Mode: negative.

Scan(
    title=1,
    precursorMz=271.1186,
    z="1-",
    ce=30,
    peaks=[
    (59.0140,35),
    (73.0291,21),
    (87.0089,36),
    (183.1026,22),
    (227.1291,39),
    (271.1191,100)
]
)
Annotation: Composition C13H19O6-; not identified further. Estimated probability 0.99. Elutes at 288 s.
Assigned peaks: 59.0140 C2H3O2- | 73.0291 C3H5O2- | 87.0089 C3H3O3- | 183.1026 C10H15O3- | 227.1291 C12H19O4- | 271.1191 precursor

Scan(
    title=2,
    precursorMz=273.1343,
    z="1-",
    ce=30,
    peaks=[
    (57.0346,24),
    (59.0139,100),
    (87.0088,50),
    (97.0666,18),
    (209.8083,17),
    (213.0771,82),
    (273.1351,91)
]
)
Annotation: Composition C13H21O6-; not identified further. Estimated probability 1.00. Elutes at 288 s.
Assigned peaks: 57.0346 C3H5O- | 59.0139 C2H3O2- | 87.0088 C3H3O3- | 97.0666 C6H9O- | 213.0771 C10H13O5- | 273.1351 precursor

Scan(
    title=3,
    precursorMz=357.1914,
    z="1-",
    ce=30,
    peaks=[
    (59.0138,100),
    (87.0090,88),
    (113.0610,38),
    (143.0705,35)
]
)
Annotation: Composition C18H29O7-; not identified further. Estimated probability 0.99. Elutes at 288 s.
Assigned peaks: 59.0138 C2H3O2- | 87.0090 C3H3O3- | 113.0610 C6H9O2- | 143.0705 C7H11O3-

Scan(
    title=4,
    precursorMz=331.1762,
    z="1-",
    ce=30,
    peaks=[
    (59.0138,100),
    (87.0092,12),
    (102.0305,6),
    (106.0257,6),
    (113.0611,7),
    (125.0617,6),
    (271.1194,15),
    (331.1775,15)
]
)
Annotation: Composition C16H27O7-; not identified further. Estimated probability 0.98. Elutes at 288 s.
Assigned peaks: 59.0138 C2H3O2- | 87.0092 C3H3O3- | 113.0611 C6H9O2- | 125.0617 C7H9O2- | 271.1194 C13H19O6- | 331.1775 precursor

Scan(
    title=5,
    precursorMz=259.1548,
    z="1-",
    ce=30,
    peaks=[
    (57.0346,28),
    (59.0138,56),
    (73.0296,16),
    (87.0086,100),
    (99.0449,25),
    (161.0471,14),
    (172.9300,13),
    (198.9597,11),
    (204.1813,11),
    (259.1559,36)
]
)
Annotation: Composition C13H23O5-; not identified further. Estimated probability 1.00. Elutes at 288 s.
Assigned peaks: 57.0346 C3H5O- | 59.0138 C2H3O2- | 73.0296 C3H5O2- | 87.0086 C3H3O3- | 99.0449 C5H7O2- | 259.1559 precursor

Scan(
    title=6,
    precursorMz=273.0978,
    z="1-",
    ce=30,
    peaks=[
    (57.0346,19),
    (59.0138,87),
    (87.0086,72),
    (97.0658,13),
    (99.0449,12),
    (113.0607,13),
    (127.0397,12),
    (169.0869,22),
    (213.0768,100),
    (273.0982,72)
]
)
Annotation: Composition C12H17O7-; not identified further. Estimated probability 0.99. Elutes at 289 s.
Assigned peaks: 57.0346 C3H5O- | 59.0138 C2H3O2- | 87.0086 C3H3O3- | 97.0658 C6H9O- | 99.0449 C5H7O2- | 113.0607 C6H9O2- | 127.0397 C6H7O3- | 169.0869 C9H13O3- | 213.0768 C10H13O5- | 273.0982 precursor

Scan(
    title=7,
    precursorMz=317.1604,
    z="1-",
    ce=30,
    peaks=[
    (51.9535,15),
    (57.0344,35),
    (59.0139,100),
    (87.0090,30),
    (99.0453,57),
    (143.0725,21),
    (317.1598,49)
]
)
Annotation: Composition C15H25O7-; not identified further. Estimated probability 0.92. Elutes at 289 s.
Assigned peaks: 57.0344 C3H5O- | 59.0139 C2H3O2- | 87.0090 C3H3O3- | 99.0453 C5H7O2- | 317.1598 precursor

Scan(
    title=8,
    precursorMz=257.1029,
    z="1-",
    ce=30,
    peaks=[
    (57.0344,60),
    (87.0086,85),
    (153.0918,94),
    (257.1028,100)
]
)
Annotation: Composition C12H17O6-; not identified further. Estimated probability 0.96. Elutes at 289 s.
Assigned peaks: 57.0344 C3H5O- | 87.0086 C3H3O3- | 153.0918 C9H13O2- | 257.1028 precursor

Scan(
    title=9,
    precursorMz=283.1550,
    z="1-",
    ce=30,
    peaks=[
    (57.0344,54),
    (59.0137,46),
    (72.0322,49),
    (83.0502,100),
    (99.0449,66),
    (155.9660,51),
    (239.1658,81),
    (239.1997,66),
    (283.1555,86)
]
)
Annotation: Composition C15H23O5-; not identified further. Estimated probability 1.00. Elutes at 290 s.
Assigned peaks: 57.0344 C3H5O- | 59.0137 C2H3O2- | 83.0502 C5H7O- | 99.0449 C5H7O2- | 239.1658 C14H23O3- | 283.1555 precursor

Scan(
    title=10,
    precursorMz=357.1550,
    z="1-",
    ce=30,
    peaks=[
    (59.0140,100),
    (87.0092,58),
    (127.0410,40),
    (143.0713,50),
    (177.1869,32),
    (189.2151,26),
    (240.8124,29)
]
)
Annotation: Composition C17H25O8-; not identified further. Estimated probability 0.96. Elutes at 290 s.
Assigned peaks: 59.0140 C2H3O2- | 87.0092 C3H3O3- | 127.0410 C6H7O3- | 143.0713 C7H11O3-

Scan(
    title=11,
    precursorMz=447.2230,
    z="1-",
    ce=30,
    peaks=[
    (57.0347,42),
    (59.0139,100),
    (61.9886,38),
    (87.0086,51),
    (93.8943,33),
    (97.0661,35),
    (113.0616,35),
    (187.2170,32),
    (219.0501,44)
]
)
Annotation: Composition C21H35O10-; not identified further. Estimated probability 0.95. Elutes at 290 s.
Assigned peaks: 57.0347 C3H5O- | 59.0139 C2H3O2- | 87.0086 C3H3O3- | 97.0661 C6H9O- | 113.0616 C6H9O2- | 219.0501 C8H11O7-

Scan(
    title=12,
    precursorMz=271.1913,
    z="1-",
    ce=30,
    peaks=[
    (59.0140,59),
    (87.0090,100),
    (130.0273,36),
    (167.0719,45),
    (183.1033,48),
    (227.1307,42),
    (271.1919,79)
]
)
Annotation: Composition C15H27O4-; not identified further. Estimated probability 0.99. Elutes at 290 s.
Assigned peaks: 59.0140 C2H3O2- | 87.0090 C3H3O3- | 183.1033 C10H15O3- | 271.1919 precursor

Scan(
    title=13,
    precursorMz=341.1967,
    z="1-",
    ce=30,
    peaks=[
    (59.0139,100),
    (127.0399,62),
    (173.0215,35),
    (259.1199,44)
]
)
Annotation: Composition C18H29O6-; not identified further. Estimated probability 0.95. Elutes at 292 s.
Assigned peaks: 59.0139 C2H3O2- | 127.0399 C6H7O3-

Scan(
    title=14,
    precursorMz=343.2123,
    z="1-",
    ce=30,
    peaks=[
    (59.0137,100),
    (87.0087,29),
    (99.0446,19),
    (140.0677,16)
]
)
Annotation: Composition C18H31O6-; not identified further. Estimated probability 0.94. Elutes at 292 s.
Assigned peaks: 59.0137 C2H3O2- | 87.0087 C3H3O3- | 99.0446 C5H7O2-

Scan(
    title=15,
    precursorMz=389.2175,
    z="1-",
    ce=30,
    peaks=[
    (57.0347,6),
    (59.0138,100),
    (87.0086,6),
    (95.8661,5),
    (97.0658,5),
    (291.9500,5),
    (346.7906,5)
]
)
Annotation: Composition C19H33O8-; not identified further. Estimated probability 0.92. Elutes at 292 s.
Assigned peaks: 57.0347 C3H5O- | 59.0138 C2H3O2- | 87.0086 C3H3O3- | 97.0658 C6H9O-

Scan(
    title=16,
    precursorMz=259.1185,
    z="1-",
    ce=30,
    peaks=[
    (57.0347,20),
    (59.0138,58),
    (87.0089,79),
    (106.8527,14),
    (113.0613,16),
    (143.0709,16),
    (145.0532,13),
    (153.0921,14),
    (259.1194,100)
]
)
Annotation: Composition C12H19O6-; not identified further. Estimated probability 1.00. Elutes at 292 s.
Assigned peaks: 57.0347 C3H5O- | 59.0138 C2H3O2- | 87.0089 C3H3O3- | 113.0613 C6H9O2- | 143.0709 C7H11O3- | 153.0921 C9H13O2- | 259.1194 precursor

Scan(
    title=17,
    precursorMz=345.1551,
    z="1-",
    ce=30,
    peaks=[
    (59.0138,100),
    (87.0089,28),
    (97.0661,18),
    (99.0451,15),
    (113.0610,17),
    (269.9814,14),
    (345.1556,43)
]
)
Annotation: Composition C16H25O8-; not identified further. Estimated probability 0.97. Elutes at 292 s.
Assigned peaks: 59.0138 C2H3O2- | 87.0089 C3H3O3- | 97.0661 C6H9O- | 99.0451 C5H7O2- | 113.0610 C6H9O2- | 345.1556 precursor

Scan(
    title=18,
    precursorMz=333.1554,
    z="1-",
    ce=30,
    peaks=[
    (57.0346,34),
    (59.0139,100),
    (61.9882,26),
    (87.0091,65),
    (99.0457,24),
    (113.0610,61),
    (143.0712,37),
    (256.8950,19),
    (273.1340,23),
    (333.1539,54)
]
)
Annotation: Composition C15H25O8-; not identified further. Estimated probability 0.98. Elutes at 292 s.
Assigned peaks: 57.0346 C3H5O- | 59.0139 C2H3O2- | 87.0091 C3H3O3- | 99.0457 C5H7O2- | 113.0610 C6H9O2- | 143.0712 C7H11O3- | 273.1340 C13H21O6- | 333.1539 precursor

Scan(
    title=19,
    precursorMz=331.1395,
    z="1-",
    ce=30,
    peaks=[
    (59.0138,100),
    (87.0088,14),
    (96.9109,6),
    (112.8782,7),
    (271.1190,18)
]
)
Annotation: Composition C15H23O8-; not identified further. Estimated probability 0.99. Elutes at 292 s.
Assigned peaks: 59.0138 C2H3O2- | 87.0088 C3H3O3- | 271.1190 C13H19O6-

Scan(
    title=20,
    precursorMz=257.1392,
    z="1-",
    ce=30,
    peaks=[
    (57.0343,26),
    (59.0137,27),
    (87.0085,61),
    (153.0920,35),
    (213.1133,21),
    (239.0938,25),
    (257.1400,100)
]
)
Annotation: Composition C13H21O5-; not identified further. Estimated probability 1.00. Elutes at 293 s.
Assigned peaks: 57.0343 C3H5O- | 59.0137 C2H3O2- | 87.0085 C3H3O3- | 153.0920 C9H13O2- | 213.1133 C11H17O4- | 257.1400 precursor

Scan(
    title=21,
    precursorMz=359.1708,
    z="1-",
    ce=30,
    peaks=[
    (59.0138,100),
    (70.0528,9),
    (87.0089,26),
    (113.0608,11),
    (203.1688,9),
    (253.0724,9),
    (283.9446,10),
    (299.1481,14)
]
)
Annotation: Composition C17H27O8-; not identified further. Estimated probability 0.98. Elutes at 293 s.
Assigned peaks: 59.0138 C2H3O2- | 87.0089 C3H3O3- | 113.0608 C6H9O2-

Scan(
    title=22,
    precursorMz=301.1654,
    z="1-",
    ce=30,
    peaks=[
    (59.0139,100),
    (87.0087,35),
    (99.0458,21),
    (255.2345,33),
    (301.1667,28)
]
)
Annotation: Composition C15H25O6-; not identified further. Estimated probability 0.98. Elutes at 293 s.
Assigned peaks: 59.0139 C2H3O2- | 87.0087 C3H3O3- | 99.0458 C5H7O2- | 301.1667 precursor

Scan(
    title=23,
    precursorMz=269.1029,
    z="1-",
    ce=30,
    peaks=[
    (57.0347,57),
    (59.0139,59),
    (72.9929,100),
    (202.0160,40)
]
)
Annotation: Composition C13H17O6-; not identified further. Estimated probability 0.94. Elutes at 293 s.
Assigned peaks: 57.0347 C3H5O- | 59.0139 C2H3O2- | 72.9929 C2HO3-

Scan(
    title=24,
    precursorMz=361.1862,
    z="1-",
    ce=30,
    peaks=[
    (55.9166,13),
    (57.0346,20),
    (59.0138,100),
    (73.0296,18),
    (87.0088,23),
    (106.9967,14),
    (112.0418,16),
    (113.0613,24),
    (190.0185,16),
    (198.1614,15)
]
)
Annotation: Composition C17H29O8-; not identified further. Estimated probability 0.98. Elutes at 293 s.
Assigned peaks: 57.0346 C3H5O- | 59.0138 C2H3O2- | 73.0296 C3H5O2- | 87.0088 C3H3O3- | 113.0613 C6H9O2-

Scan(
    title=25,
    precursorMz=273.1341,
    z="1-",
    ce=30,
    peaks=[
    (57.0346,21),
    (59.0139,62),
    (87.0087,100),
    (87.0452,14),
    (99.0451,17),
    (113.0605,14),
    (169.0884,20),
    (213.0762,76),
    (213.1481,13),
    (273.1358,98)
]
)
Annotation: Composition C13H21O6-; not identified further. Estimated probability 1.00. Elutes at 294 s.
Assigned peaks: 57.0346 C3H5O- | 59.0139 C2H3O2- | 87.0087 C3H3O3- | 87.0452 C4H7O2- | 99.0451 C5H7O2- | 113.0605 C6H9O2- | 213.0762 C10H13O5- | 273.1358 precursor

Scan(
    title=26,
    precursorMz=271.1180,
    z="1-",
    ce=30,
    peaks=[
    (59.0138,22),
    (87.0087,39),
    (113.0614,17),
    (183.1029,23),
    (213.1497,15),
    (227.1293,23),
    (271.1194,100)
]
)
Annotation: Composition C13H19O6-; not identified further. Estimated probability 0.99. Elutes at 294 s.
Assigned peaks: 59.0138 C2H3O2- | 87.0087 C3H3O3- | 113.0614 C6H9O2- | 183.1029 C10H15O3- | 227.1293 C12H19O4- | 271.1194 precursor

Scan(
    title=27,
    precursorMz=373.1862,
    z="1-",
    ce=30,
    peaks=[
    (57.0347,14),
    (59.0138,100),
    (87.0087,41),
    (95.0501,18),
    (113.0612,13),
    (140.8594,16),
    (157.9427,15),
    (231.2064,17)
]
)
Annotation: Composition C18H29O8-; not identified further. Estimated probability 0.98. Elutes at 294 s.
Assigned peaks: 57.0347 C3H5O- | 59.0138 C2H3O2- | 87.0087 C3H3O3- | 95.0501 C6H7O- | 113.0612 C6H9O2-

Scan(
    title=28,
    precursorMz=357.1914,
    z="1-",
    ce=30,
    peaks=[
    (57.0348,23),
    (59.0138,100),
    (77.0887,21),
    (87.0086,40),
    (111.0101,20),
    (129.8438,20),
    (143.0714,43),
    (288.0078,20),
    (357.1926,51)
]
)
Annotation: Composition C18H29O7-; not identified further. Estimated probability 0.99. Elutes at 294 s.
Assigned peaks: 57.0348 C3H5O- | 59.0138 C2H3O2- | 87.0086 C3H3O3- | 143.0714 C7H11O3- | 357.1926 precursor

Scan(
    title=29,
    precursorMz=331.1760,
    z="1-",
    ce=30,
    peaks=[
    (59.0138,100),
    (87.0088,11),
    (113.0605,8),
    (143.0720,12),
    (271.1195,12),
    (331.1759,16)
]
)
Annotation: Composition C16H27O7-; not identified further. Estimated probability 0.98. Elutes at 294 s.
Assigned peaks: 59.0138 C2H3O2- | 87.0088 C3H3O3- | 113.0605 C6H9O2- | 143.0720 C7H11O3- | 271.1195 C13H19O6- | 331.1759 precursor

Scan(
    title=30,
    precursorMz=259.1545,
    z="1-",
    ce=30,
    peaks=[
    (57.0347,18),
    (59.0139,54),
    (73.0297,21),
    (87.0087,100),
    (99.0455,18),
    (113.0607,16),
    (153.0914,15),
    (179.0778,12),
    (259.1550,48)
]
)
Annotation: Composition C13H23O5-; not identified further. Estimated probability 1.00. Elutes at 295 s.
Assigned peaks: 57.0347 C3H5O- | 59.0139 C2H3O2- | 73.0297 C3H5O2- | 87.0087 C3H3O3- | 99.0455 C5H7O2- | 113.0607 C6H9O2- | 153.0914 C9H13O2- | 259.1550 precursor

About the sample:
Source: Caenorhabditis elegans
Instrument: Thermo Orbitrap ID-X Tribrid
Preparation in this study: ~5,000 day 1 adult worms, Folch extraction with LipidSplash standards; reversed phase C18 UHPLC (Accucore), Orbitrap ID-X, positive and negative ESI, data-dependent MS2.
Sample metadata: material: whole worms (day 1 adults); method: negative mode lipidomics, C18; medium: NGM plates with OP50, 51 mM NaCl; time: day 1 adult; genotype: osm-8(dr170) mutant
Dataset: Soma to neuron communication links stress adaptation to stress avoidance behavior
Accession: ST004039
